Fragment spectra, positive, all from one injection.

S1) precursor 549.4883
57.0702 119 C4H9+
62.0573 58
63.0800 69
69.0702 97 C5H9+
71.0858 106 C5H11+
81.0702 229 C6H9+
83.0921 64
85.1017 70 C6H13+
95.0857 259 C7H11+
97.1012 95 C7H13+
109.1016 114 C8H13+
214.0370 77
327.1423 72
549.4877 999 C35H65O4+ precursor
-> Ion C35H65O4+, likely [M+H-H2O]+ of C35H66O5; structure open. Estimated probability 0.91.

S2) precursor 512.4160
59.0606 39
73.0264 37
80.0733 45
89.0598 547 C4H9O2+
93.0225 41
108.1092 37
116.0080 39
133.0859 999 C6H13O3+
177.1117 326 C8H17O4+
256.2641 92 C16H34NO+
283.2619 88
327.2008 581 C14H31O8+ (C12H27N lost)
-> Ion C26H58NO8+, likely [M+NH4]+ of C26H54O8; structure open. Class: Organooxygen compounds. Estimated probability 0.94.
Ranked candidates for C26H54O8 [M+NH4]+: Dodecylheptaglycol, CCCCCCCCCCCCOCCOCCOCCOCCOCCOCCOCCO, p=0.30; CCCCCCCCCCC(C)OCCOCCOCCOCCOCCOCCOCCO (in silico), p=0.05; other, p=0.65

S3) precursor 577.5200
71.0858 68 C5H11+
81.0700 94 C6H9+
83.0857 93 C6H11+
94.9493 68
95.0854 121 C7H11+
97.1014 86 C7H13+
109.1009 91 C8H13+
311.8702 78
340.3826 85
577.5187 999 C37H69O4+ precursor
-> The ion is C37H69O4+. Estimated probability 0.96.

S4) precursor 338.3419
57.0701 91 C4H9+
69.0701 151 C5H9+
71.0857 38 C5H11+
81.0699 135 C6H9+
83.0855 173 C6H11+
85.1014 81 C6H13+
95.0857 112 C7H11+
97.1014 266 C7H13+
107.0861 38 C8H11+
109.1012 121 C8H13+
111.1170 110 C8H15+
114.0915 101 C6H12NO+
121.1006 78 C9H13+
123.1170 89 C9H15+
125.0962 44 C8H13O+
125.1328 39 C9H17+
128.1074 48 C7H14NO+
135.1171 101 C10H15+
149.1331 44 C11H17+ (C11H27NO lost)
303.3050 283 C22H39+ (H2O + NH3 lost)
321.3151 262 C22H41O+ (NH3 lost)
338.3423 999 C22H44NO+ precursor
-> Ion C22H44NO+, likely [M+H]+ of C22H43NO; structure open. Estimated probability 0.97.

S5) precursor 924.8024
81.0698 597 C6H9+
95.0859 756 C7H11+
101.0308 508
202.1375 558
454.8990 582
601.5205 615 C39H69O4+
625.5212 999 C41H69O4+
627.5287 742
841.5805 518
-> Ion C59H106NO6+, likely [M+NH4]+ of C59H102O6; structure open. Estimated probability 0.98.

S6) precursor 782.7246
478.4520 205
495.4391 263 C31H59O4+
509.4560 999 C32H61O4+
523.4711 868 C33H63O4+
537.4894 795 C34H65O4+
562.9507 189
637.1088 194
654.8766 205
-> triacylglycerol; TG 45:0; C48H92O6; [M+NH4]+.

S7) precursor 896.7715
148.1658 681
149.1318 669 C11H17+
247.9641 655
395.2288 875
567.8412 872
599.5000 999
-> Lipid: TG 54:6 (C57H98O6, [M+NH4]+).

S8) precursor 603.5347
55.0546 48 C4H7+
57.0703 45 C4H9+
69.0701 135 C5H9+
71.0857 33 C5H11+
81.0700 186 C6H9+
83.0856 176 C6H11+
93.0700 37 C7H9+
95.0856 256 C7H11+
97.1013 172 C7H13+
107.0856 38 C8H11+
109.1013 154 C8H13+
111.1169 71 C8H15+
121.1013 116 C9H13+
123.1169 59 C9H15+
135.1169 128 C10H15+
137.1326 29 C10H17+
149.1326 70 C11H17+
151.1483 42 C11H19+
163.1482 29 C12H19+
247.2421 70 C18H31+
265.2526 229 C18H33O+
603.5352 999 C39H71O4+ precursor
-> The ion is C39H71O4+. Estimated probability 1.00.

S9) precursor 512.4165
53.0259 50
89.0598 771 C4H9O2+
117.9484 65
133.0859 963 C6H13O3+
172.8507 64
177.1122 403 C8H17O4+
283.2633 134
317.0308 76
327.2019 999 C14H31O8+ (C12H27N lost)
-> Ion C26H58NO8+, likely [M+NH4]+ of C26H54O8; structure open. Estimated probability 0.95.
Ranked candidates for C26H54O8 [M+NH4]+: Dodecylheptaglycol, CCCCCCCCCCCCOCCOCCOCCOCCOCCOCCOCCO, p=0.30; CCCCCCCCCCC(C)OCCOCCOCCOCCOCCOCCOCCO (in silico), p=0.05; other, p=0.65

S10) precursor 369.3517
81.0701 46 C6H9+
83.0857 39 C6H11+
95.0858 66 C7H11+
109.1013 68 C8H13+
111.1170 47 C8H15+
128.1434 228
135.1171 185 C10H15+
147.1172 156 C11H15+
161.1327 285 C12H17+
163.1480 34 C12H19+
175.1485 61 C13H19+ (C14H26 lost)
189.1640 64 C14H21+ (C13H24 lost)
196.1701 154
203.1802 55 C15H23+ (C12H22 lost)
213.1957 202
215.1790 56 C16H23+ (C11H22 lost)
233.2275 54 C17H29+ (C10H16 lost)
243.2125 116
257.2279 35
259.2431 63 C19H31+ (C8H14 lost)
287.2719 37
369.3520 999 C27H45+ precursor
-> The ion is C27H45+. Class: Steroids and steroid derivatives. Estimated probability 1.00.

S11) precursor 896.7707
78.0032 873
461.8632 833
551.5016 999 C35H67O4+
599.4981 892
623.5003 952
675.9976 866
-> triacylglycerol; TG 54:6; C57H98O6; [M+NH4]+.

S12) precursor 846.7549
67.0545 76 C5H7+
81.0700 139 C6H9+
83.0856 103 C6H11+
95.0855 176 C7H11+
97.1014 101 C7H13+
109.1013 103 C8H13+
121.1010 125 C9H13+
123.1169 81 C9H15+
135.1171 125 C10H15+
149.1331 65 C11H17+
219.2112 90 C16H27+
237.2214 152 C16H29O+
245.2264 74 C18H29+
311.2587 196 C19H35O3+
313.2755 153 C22H35N+•
339.2894 198 C21H39O3+
547.4729 587 C35H63O4+
549.4879 585 C35H65O4+
573.4865 211 C37H65O4+
575.5040 999 C37H67O4+
601.5220 145 C39H69O4+
603.5338 118 C39H71O4+
-> [M+NH4]+ of TG 50:3, C53H96O6 (rule-based lipid annotation). Sum composition; the individual chains are not resolved.

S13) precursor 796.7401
71.0857 58 C5H11+
85.1013 53 C6H13+
95.0856 68 C7H11+
97.1013 50 C7H13+
109.1012 58 C8H13+
116.1457 44
124.9337 42
186.9495 42
509.4532 96
523.4727 999 C33H63O4+
537.4871 302 C34H65O4+
548.4791 51
551.5043 378 C35H67O4+
776.4991 55
-> Level 3: TG 46:0 | C49H94O6 | [M+NH4]+. Only the total of carbons and double bonds is known.

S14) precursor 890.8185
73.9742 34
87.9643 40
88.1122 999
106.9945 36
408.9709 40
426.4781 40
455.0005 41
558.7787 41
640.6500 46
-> The ion is C56H108NO6+. Estimated probability 0.95.

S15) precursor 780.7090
118.1226 938
362.2282 579
507.4369 671
509.4574 904 C32H61O4+
521.4550 999 C33H61O4+
535.4699 760
-> The ion is C48H94NO6+. Estimated probability 1.00.

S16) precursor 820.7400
57.0703 36
69.0701 49 C5H9+
81.0700 118 C6H9+
83.0857 109 C6H11+
95.0857 59 C7H11+
97.1014 50 C7H13+
109.1017 36
121.1012 43 C9H13+
123.1169 122 C9H15+
135.1167 56 C10H15+
211.2054 35
237.2216 45 C16H29O+
265.2532 92 C18H33O+
521.4573 999 C33H61O4+
523.4689 55
535.4716 40
547.4718 218 C35H63O4+
549.4875 959 C35H65O4+
550.4902 30
563.5051 38
575.5046 580 C37H67O4+
603.5322 161
-> Level 3: TG 48:2 | C51H94O6 | [M+NH4]+. Only the total of carbons and double bonds is known.

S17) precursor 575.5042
67.0544 106 C5H7+
69.0700 114 C5H9+
71.0857 40 C5H11+
81.0700 200 C6H9+
83.0855 132 C6H11+
85.1014 33 C6H13+
93.0704 41 C7H9+
95.0860 201 C7H11+
97.1011 122 C7H13+
107.0854 45 C8H11+
109.1014 144 C8H13+
121.1013 169 C9H13+
123.1163 40 C9H15+
135.1168 117 C10H15+
137.1331 39 C10H17+
142.9203 30
149.1330 58 C11H17+
219.2113 28 C16H27+
237.2223 48 C16H29O+
247.2440 34
265.2531 42 C18H33O+
575.5049 999 C37H67O4+ precursor
-> The ion is C37H67O4+. Estimated probability 1.00.

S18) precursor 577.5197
55.0546 25 C4H7+
57.0703 143 C4H9+
67.0545 73 C5H7+
69.0701 106 C5H9+
71.0857 145 C5H11+
81.0700 172 C6H9+
83.0856 157 C6H11+
85.1013 108 C6H13+
95.0856 259 C7H11+
97.1013 131 C7H13+
109.1013 161 C8H13+
111.1170 50 C8H15+
121.1013 49 C9H13+
123.1169 71 C9H15+
135.1169 56 C10H15+
137.1327 33 C10H17+
149.1328 34 C11H17+
151.1482 28 C11H19+
239.2370 104 C16H31O+
247.2422 37 C18H31+
265.2527 102 C18H33O+
577.5196 999 C37H69O4+ precursor
-> The ion is C37H69O4+. Class: Glycerolipids. Estimated probability 1.00.

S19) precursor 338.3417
57.0702 117 C4H9+
69.0701 125 C5H9+
71.0859 55 C5H11+
81.0702 82 C6H9+
83.0857 246 C6H11+
85.1013 58 C6H13+
95.0855 122 C7H11+
97.1014 220 C7H13+
100.0758 60 C5H10NO+
109.1013 118 C8H13+
111.1171 123 C8H15+
114.0915 100 C6H12NO+
121.1011 105 C9H13+
123.1172 44 C9H15+
125.1326 109 C9H17+
135.1168 129 C10H15+
149.1328 109 C11H17+ (C11H27NO lost)
163.1474 49 C12H19+ (C10H25NO lost)
177.1638 51 C13H21+ (C9H23NO lost)
303.3049 215 C22H39+ (H2O + NH3 lost)
321.3157 317 C22H41O+ (NH3 lost)
338.3418 999 C22H44NO+ precursor
-> [M+H]+ of FA 22:1 amide, C22H43NO; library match, given at the level the spectrum supports. The chain is known only by its carbons and double bonds.

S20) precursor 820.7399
83.0855 113 C6H11+
95.0855 76 C7H11+
182.8091 66
291.3003 71
433.1191 76
464.5007 70
521.4587 140 C33H61O4+
523.4641 108
547.4725 388 C35H63O4+
549.4886 999 C35H65O4+
551.5038 292 C35H67O4+
575.5079 101
652.0668 84
805.2061 92
809.0240 86
-> Level 3: TG 48:2 | C51H94O6 | [M+NH4]+. Sum composition; the individual chains are not resolved.

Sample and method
Organism: Homo sapiens
Mass spectrometer: Thermo Q Exactive Orbitrap
Strain: LNCaP AI
Material: LNCaP AI cells
Extract: butanol-methanol (1:1)
Method: positive polarity, reversed-phase C18
Sample: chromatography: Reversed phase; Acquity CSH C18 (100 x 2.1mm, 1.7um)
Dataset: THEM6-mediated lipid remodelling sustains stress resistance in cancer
